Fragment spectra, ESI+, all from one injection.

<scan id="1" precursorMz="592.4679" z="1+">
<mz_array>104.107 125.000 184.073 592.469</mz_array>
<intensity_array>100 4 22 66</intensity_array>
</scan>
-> [M+H]+ of LPC O-24:1, C32H66NO6P. (p = 0.94). Retention 41.0 min.
Peak assignments: 592.469 C32H67NO6P+ (precursor) | 184.073 C5H15NO4P+ | 104.107 C5H14NO+

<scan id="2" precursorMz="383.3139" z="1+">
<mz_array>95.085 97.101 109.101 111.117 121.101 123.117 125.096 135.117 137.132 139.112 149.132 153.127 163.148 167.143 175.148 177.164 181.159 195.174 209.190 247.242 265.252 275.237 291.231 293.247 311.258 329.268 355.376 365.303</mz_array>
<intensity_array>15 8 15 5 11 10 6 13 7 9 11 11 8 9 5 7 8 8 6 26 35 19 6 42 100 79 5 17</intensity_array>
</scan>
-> Ion formula C23H43O4+; adduct and structure open. (p = 0.98). Retention 35.0 min.
Peak assignments: 365.303 C23H41O3+ | 329.268 C19H37O4+ | 311.258 C19H35O3+ | 293.247 C19H33O2+ | 265.252 C18H33O+ | 247.242 C18H31+ | 209.190 C14H25O+ | 195.174 C13H23O+ | 181.159 C12H21O+ | 177.164 C13H21+ | 175.148 C13H19+ | 167.143 C11H19O+ | 163.148 C12H19+ | 153.127 C10H17O+ | 149.132 C11H17+ | 139.112 C9H15O+ | 137.132 C10H17+ | 135.117 C10H15+ | 125.096 C8H13O+ | 123.117 C9H15+ | 121.101 C9H13+ | 111.117 C8H15+ | 109.101 C8H13+ | 97.101 C7H13+ | 95.085 C7H11+

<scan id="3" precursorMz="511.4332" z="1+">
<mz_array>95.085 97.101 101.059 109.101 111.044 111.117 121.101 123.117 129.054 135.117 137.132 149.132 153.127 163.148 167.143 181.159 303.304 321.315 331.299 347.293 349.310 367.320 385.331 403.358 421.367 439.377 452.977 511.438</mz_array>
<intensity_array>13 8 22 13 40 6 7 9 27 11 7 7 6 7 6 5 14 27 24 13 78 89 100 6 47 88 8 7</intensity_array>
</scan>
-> Ion formula probably C31H59O5+. (p = 0.70). Retention 33.7 min.
Peak assignments: 511.438 C31H59O5+ (precursor) | 439.377 C27H51O4+ | 421.367 C27H49O3+ | 385.331 C23H45O4+ | 367.320 C23H43O3+ | 349.310 C23H41O2+ | 321.315 C22H41O+ | 303.304 C22H39+ | 181.159 C12H21O+ | 167.143 C11H19O+ | 163.148 C12H19+ | 153.127 C10H17O+ | 149.132 C11H17+ | 137.132 C10H17+ | 135.117 C10H15+ | 129.054 C6H9O3+ | 123.117 C9H15+ | 121.101 C9H13+ | 111.117 C8H15+ | 111.044 C6H7O2+ | 109.101 C8H13+ | 101.059 C5H9O2+ | 97.101 C7H13+ | 95.085 C7H11+

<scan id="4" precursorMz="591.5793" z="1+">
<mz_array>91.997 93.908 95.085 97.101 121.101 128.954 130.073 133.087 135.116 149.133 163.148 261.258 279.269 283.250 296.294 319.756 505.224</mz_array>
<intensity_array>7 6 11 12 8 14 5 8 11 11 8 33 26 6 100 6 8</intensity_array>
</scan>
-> Ion formula C38H75N2O2+; adduct and structure open. (p = 0.98). Retention 28.1 min.
Peak assignments: 296.294 C19H38NO+ | 279.269 C19H35O+ | 261.258 C19H33+ | 163.148 C12H19+ | 149.133 C11H17+ | 135.116 C10H15+ | 121.101 C9H13+ | 97.101 C7H13+ | 95.085 C7H11+

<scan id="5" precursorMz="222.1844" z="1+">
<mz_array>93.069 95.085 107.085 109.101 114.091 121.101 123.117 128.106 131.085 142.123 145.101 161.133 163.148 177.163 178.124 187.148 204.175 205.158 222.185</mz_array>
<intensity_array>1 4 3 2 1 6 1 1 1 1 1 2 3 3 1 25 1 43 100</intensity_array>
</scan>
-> Ion formula C14H24NO+; adduct and structure open. (p = 0.99). Retention 18.9 min.
Peak assignments: 222.185 C14H24NO+ (precursor) | 205.158 C14H21O+ | 187.148 C14H19+ | 177.163 C13H21+ | 163.148 C12H19+ | 121.101 C9H13+ | 107.085 C8H11+ | 95.085 C7H11+

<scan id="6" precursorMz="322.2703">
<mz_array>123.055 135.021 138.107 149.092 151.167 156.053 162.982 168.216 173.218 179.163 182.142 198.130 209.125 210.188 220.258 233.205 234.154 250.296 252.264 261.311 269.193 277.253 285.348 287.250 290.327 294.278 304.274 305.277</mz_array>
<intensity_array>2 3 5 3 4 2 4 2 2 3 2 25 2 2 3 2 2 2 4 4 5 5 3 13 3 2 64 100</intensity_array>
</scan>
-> No annotation. Retention 15.6 min.

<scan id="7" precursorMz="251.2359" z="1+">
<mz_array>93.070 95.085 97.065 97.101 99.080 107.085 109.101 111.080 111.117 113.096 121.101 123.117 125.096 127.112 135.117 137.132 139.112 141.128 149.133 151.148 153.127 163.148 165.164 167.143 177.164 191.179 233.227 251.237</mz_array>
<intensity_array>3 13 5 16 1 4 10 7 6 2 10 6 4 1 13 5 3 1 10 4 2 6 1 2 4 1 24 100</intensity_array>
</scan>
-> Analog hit: Lactobacillic acid | CCCCCCC1CC1CCCCCCCCCC(=O)O | [M+H-H2O]+ | delta -28.0313 | -C2H4. That gives C17H31O+. Retention 22.1 min.
Peak assignments: 251.237 C17H31O+ (precursor) | 233.227 C17H29+ | 191.179 C14H23+ | 177.164 C13H21+ | 167.143 C11H19O+ | 165.164 C12H21+ | 163.148 C12H19+ | 153.127 C10H17O+ | 151.148 C11H19+ | 149.133 C11H17+ | 141.128 C9H17O+ | 139.112 C9H15O+ | 137.132 C10H17+ | 135.117 C10H15+ | 127.112 C8H15O+ | 125.096 C8H13O+ | 123.117 C9H15+ | 121.101 C9H13+ | 113.096 C7H13O+ | 111.117 C8H15+ | 111.080 C7H11O+ | 109.101 C8H13+ | 107.085 C8H11+ | 99.080 C6H11O+ | 97.101 C7H13+ | 97.065 C6H9O+ | 95.085 C7H11+ | 93.070 C7H9+

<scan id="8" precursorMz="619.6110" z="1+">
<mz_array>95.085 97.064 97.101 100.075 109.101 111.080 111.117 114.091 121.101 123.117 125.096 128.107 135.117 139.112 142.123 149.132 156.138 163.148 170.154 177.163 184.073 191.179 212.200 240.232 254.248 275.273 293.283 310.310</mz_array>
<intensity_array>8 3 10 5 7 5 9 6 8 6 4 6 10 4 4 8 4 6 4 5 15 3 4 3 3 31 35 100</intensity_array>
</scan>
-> Ion formula C40H79N2O2+; adduct and structure open. (p = 0.93). Retention 30.1 min.
Peak assignments: 310.310 C20H40NO+ | 293.283 C20H37O+ | 275.273 C20H35+ | 212.200 C13H26NO+ | 177.163 C13H21+ | 170.154 C10H20NO+ | 163.148 C12H19+ | 149.132 C11H17+ | 142.123 C8H16NO+ | 135.117 C10H15+ | 128.107 C7H14NO+ | 125.096 C8H13O+ | 123.117 C9H15+ | 121.101 C9H13+ | 114.091 C6H12NO+ | 111.117 C8H15+ | 111.080 C7H11O+ | 109.101 C8H13+ | 100.075 C5H10NO+ | 97.101 C7H13+ | 95.085 C7H11+

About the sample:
Organism or sample type: Homo sapiens
MS platform: LTQ Orbitrap Velos
Sample metadata: time: 3 hours; material: Calu-3 2B4 cells; treatment: MERS-CoV delta4b mutant infection; method: lipidomics, positive mode
Title: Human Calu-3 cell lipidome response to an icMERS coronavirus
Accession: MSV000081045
